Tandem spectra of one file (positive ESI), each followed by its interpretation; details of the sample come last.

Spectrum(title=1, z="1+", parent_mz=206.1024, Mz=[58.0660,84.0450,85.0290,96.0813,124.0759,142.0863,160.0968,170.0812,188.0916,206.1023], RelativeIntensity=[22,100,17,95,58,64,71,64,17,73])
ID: Ion C8H16NO5+, likely [M+H]+ of C8H15NO5; structure open. Energy setting: 27.5.
Annotated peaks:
- 58.0660 = C3H8N+ (C5H8O5 lost)
- 84.0450 = C4H6NO+ (C4H10O4 lost)
- 85.0290 = C4H5O2+ (C4H11NO3 lost)
- 96.0813 = C6H10N+ (C2H6O5 lost)
- 124.0759 = C7H10NO+ (CH6O4 lost)
- 142.0863 = C7H12NO2+ (CH2O2 + H2O lost)
- 160.0968 = C7H14NO3+ (CH2O2 lost)
- 170.0812 = C8H12NO3+ (2 H2O lost)
- 188.0916 = C8H14NO4+ (H2O lost)
- 206.1023 = C8H16NO5+ precursor

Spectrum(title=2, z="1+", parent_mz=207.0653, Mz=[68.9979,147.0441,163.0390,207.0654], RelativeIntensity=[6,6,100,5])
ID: Ion formula C11H11O4+; adduct and structure open. Energy setting: 27.5.
Annotated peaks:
- 68.9979 = C3HO2+ (C8H10O2 lost)
- 147.0441 = C9H7O2+ (C2H4O2 lost)
- 163.0390 = C9H7O3+ (C2H4O lost)
- 207.0654 = C11H11O4+ precursor

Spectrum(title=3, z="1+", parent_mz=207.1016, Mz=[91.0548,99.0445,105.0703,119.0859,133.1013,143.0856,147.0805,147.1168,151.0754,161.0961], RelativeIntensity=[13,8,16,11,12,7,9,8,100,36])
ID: Ion formula C12H15O3+; adduct and structure open. Energy setting: 27.5.
Annotated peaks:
- 91.0548 = C7H7+ (C5H8O3 lost)
- 99.0445 = C5H7O2+ (C7H8O lost)
- 105.0703 = C8H9+ (C4H6O3 lost)
- 119.0859 = C9H11+ (C3H4O3 lost)
- 133.1013 = C10H13+ (C2H2O3 lost)
- 143.0856 = C11H11+ (CH2O2 + H2O lost)
- 147.0805 = C10H11O+ (C2H4O2 lost)
- 151.0754 = C9H11O2+ (C3H4O lost)
- 161.0961 = C11H13O+ (CH2O2 lost)

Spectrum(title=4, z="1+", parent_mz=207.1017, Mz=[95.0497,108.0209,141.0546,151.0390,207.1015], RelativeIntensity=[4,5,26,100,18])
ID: Ion formula C12H15O3+; adduct and structure open. Energy setting: 27.5.
Annotated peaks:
- 95.0497 = C6H7O+ (C6H8O2 lost)
- 141.0546 = C7H9O3+ (C5H6 lost)
- 151.0390 = C8H7O3+ (C4H8 lost)
- 207.1015 = C12H15O3+ precursor

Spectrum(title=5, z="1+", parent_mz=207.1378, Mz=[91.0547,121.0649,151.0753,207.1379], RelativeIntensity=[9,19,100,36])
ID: Ion formula C13H19O2+; adduct and structure open. Energy setting: 27.5.
Annotated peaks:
- 91.0547 = C7H7+ (C6H12O2 lost)
- 121.0649 = C8H9O+ (C5H10O lost)
- 151.0753 = C9H11O2+ (C4H8 lost)
- 207.1379 = C13H19O2+ precursor

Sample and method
Species named by the depositors: Ardisia japonica
Instrument: Q Exactive
Study: Reference metabolome of Ardisia japonica, several tissues, redundant spectra removed
